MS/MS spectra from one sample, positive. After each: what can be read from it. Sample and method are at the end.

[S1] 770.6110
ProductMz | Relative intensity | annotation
116.0809 | 34 | 
135.1124 | 59 | 
145.0676 | 56 | 
147.0528 | 45 | 
175.1577 | 37 | 
176.1440 | 36 | 
191.1801 | 59 | 
217.1936 | 54 | C16H25+
226.9465 | 62 | 
233.2235 | 69 | 
234.0823 | 36 | 
239.1264 | 52 | C13H19O4+
245.1518 | 34 | 
245.2276 | 49 | 
248.2429 | 34 | 
250.2473 | 61 | 
262.2508 | 999 | C18H32N+
263.2555 | 258 | 
264.2538 | 56 | 
280.2610 | 88 | 
328.3187 | 127 | C20H42NO2+
485.2862 | 53 | 
507.0866 | 37 | 
560.5368 | 81 | C37H70NO2+
572.5377 | 308 | C38H70NO2+
573.5461 | 140 | 
574.5510 | 72 | 
590.5425 | 370 | C42H70O+•
591.5488 | 109 | 
592.5496 | 47 | 
637.4852 | 34 | 
752.5987 | 94 | C44H82NO8+
767.5402 | 138 | 
767.6502 | 36 | 
768.5779 | 66 | 
770.6132 | 86 | C44H84NO9+ (precursor)
What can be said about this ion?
Lipid HexCer 38:2;O3 (C44H83NO9, [M+H]+); chains and positions are not fixed. Elutes at 11.8 min.

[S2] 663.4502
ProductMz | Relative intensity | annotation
226.9512 | 36 | 
365.1302 | 46 | C22H22O3P+
383.1439 | 48 | 
439.2000 | 349 | C26H32O4P+
440.2025 | 144 | 
441.2160 | 41 | C26H34O4P+
495.2622 | 999 | C30H40O4P+
496.2685 | 396 | 
497.2716 | 69 | 
551.3267 | 875 | C34H48O4P+
551.4078 | 27 | 
552.3313 | 328 | 
553.3296 | 40 | 
607.3896 | 448 | C38H56O4P+
608.3890 | 188 | 
609.4007 | 34 | 
610.3975 | 23 | 
661.5267 | 36 | 
663.4477 | 192 | C42H64O4P+ (precursor)
Best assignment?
The ion is C42H64O4P+. Likely class: Organic phosphoric acids and derivatives. Elutes at 12.6 min.

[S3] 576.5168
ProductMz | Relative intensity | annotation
95.0886 | 25 | 
105.0703 | 22 | 
121.0627 | 21 | 
125.0868 | 21 | 
131.0773 | 27 | 
133.1001 | 20 | 
133.1140 | 32 | 
165.0798 | 24 | 
195.1218 | 22 | 
227.1993 | 999 | C14H27O2+
227.2391 | 32 | 
228.2032 | 82 | 
233.0820 | 28 | 
245.1489 | 37 | 
255.2514 | 21 | 
261.1089 | 52 | 
262.1123 | 21 | 
263.1659 | 30 | 
275.1615 | 42 | 
283.2596 | 26 | 
291.1967 | 186 | 
292.2093 | 40 | 
311.2570 | 31 | 
317.2047 | 21 | 
319.2295 | 24 | 
337.1045 | 120 | 
365.1379 | 53 | 
391.3240 | 21 | 
443.3432 | 20 | 
450.3392 | 21 | 
463.3020 | 52 | 
464.3028 | 33 | 
490.3816 | 23 | 
512.4230 | 31 | 
573.4587 | 21 | 
574.4645 | 22 | 
Identity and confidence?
Ion C33H70NO6+, likely [M+NH4]+ of C33H66O6; structure open. Likely class: Fatty Acyls. Elutes at 11.5 min.
Ranked candidates for C33H66O6 [M+NH4]+: 2-[2-[2-(2-tridecoxyethoxy)ethoxy]ethoxy]ethyl dodecanoate, CCCCCCCCCCCCCOCCOCCOCCOCCOC(=O)CCCCCCCCCCC, p=51%; other, p=49%

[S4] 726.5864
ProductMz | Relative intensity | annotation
120.0886 | 50 | 
133.1019 | 37 | 
143.0845 | 44 | C11H11+
158.9650 | 54 | 
175.1100 | 49 | 
201.1605 | 70 | 
217.1663 | 37 | 
221.1071 | 50 | 
245.2275 | 59 | 
250.2513 | 117 | C17H32N+
255.1477 | 45 | 
262.2523 | 999 | C18H32N+
263.1265 | 39 | 
263.2546 | 280 | 
280.2559 | 132 | 
281.2621 | 65 | 
284.2860 | 56 | 
287.2654 | 37 | 
299.2587 | 36 | 
301.1351 | 46 | 
307.2040 | 40 | 
320.1884 | 38 | 
467.2708 | 37 | 
515.0043 | 40 | 
516.5173 | 57 | 
525.3386 | 38 | 
528.5107 | 163 | C36H66NO+
529.5195 | 109 | C33H69O4+
546.5201 | 133 | C36H68NO2+
587.4581 | 40 | 
658.5123 | 42 | 
708.5702 | 228 | 
709.5753 | 72 | 
723.5745 | 445 | 
723.6421 | 82 | 
724.5690 | 386 | 
Which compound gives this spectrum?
Ion C42H80NO8+, likely [M+H]+ of C42H79NO8; structure open. Likely class: Sphingolipids. Elutes at 11.2 min.

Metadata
Source: Homo sapiens
Mass spectrometer: maXis
Study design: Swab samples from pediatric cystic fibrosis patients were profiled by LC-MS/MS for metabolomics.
Method: maXis LC-MS/MS
Clinical group: pediatric cystic fibrosis
Study: Pediatric CF samples
Tags: Cystic fibrosis, pediatric
Repository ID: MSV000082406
